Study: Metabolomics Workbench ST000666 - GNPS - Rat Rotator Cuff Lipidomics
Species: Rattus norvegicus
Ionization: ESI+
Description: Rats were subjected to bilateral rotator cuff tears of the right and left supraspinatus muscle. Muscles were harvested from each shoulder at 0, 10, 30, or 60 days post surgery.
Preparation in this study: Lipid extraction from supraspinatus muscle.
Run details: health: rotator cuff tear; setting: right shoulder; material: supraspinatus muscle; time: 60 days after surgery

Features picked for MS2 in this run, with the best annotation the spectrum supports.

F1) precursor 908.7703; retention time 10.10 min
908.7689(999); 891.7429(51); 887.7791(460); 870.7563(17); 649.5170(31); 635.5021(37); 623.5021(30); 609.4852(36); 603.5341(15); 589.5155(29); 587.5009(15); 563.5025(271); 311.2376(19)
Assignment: triacylglycerol; TG 55:7; C58H98O6; [M+NH4]+.

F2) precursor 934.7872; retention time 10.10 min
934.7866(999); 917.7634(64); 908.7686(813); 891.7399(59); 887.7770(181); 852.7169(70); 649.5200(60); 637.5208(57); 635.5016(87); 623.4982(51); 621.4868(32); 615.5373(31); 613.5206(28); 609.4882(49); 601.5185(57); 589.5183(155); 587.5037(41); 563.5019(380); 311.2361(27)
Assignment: The ion is C60H104NO6+. Class: Glycerolipids. (p = 0.91)

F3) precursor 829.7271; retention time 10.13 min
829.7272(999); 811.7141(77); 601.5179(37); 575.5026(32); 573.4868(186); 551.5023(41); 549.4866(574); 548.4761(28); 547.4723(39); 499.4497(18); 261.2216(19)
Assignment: C53H97O6+; most likely C53H96O6 as [M+H]+. No structure assigned. Class: Glycerolipids. (p = 0.94)

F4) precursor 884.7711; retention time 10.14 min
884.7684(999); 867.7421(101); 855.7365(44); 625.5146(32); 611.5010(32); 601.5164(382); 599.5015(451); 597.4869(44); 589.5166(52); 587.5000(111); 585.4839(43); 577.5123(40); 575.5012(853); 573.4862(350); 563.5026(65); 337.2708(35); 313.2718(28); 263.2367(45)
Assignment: Lipid: TG 53:5 (C56H98O6, [M+NH4]+).

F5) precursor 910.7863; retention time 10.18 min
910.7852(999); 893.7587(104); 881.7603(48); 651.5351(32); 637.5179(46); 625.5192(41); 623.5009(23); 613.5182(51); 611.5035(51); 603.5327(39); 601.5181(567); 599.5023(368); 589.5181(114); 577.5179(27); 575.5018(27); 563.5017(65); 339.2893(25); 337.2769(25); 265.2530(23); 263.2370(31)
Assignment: [M+NH4]+ of TG 55:6, C58H100O6 (rule-based lipid annotation).

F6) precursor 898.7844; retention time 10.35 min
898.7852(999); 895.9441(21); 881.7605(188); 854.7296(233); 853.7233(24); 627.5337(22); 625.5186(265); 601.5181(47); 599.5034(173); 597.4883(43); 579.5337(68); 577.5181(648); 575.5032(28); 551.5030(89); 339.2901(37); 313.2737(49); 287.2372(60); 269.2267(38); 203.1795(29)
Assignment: triacylglycerol; TG 54:5; C57H100O6; [M+NH4]+.

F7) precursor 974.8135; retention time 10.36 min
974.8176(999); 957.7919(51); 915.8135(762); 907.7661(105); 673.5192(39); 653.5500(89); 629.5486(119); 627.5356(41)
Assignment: Best ion formula, uncertain: C63H108NO6+.

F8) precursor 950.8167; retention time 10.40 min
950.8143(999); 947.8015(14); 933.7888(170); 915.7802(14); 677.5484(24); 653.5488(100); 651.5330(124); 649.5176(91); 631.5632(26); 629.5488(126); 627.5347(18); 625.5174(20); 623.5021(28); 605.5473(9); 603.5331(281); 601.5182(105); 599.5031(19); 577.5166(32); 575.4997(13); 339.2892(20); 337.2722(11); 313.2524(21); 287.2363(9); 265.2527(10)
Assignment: triacylglycerol; TG 58:7; C61H104O6; [M+NH4]+.

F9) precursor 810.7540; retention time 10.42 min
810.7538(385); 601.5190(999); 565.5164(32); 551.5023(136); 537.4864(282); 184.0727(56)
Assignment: triacylglycerol; TG 47:0; C50H96O6; [M+NH4]+.

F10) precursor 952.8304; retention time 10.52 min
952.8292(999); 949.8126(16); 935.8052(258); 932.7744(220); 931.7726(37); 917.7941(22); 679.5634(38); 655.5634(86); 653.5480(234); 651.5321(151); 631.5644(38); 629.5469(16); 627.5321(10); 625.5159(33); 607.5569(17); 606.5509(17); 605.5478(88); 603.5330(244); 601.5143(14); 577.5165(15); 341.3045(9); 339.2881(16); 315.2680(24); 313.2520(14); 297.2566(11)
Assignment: triacylglycerol; TG 58:6; C61H106O6; [M+NH4]+.

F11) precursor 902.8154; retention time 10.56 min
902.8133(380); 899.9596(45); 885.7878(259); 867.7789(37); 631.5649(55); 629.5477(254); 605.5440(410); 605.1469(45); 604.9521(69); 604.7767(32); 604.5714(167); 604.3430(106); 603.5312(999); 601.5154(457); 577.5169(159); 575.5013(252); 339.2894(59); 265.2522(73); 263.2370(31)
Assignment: Level 3: TG 54:3 | C57H104O6 | [M+NH4]+.

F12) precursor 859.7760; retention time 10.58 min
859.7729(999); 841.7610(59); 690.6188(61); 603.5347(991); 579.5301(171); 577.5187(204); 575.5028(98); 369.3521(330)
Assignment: C55H103O6+; most likely C55H102O6 as [M+H]+. No structure assigned. Class: Glycerolipids. (p = 0.94)
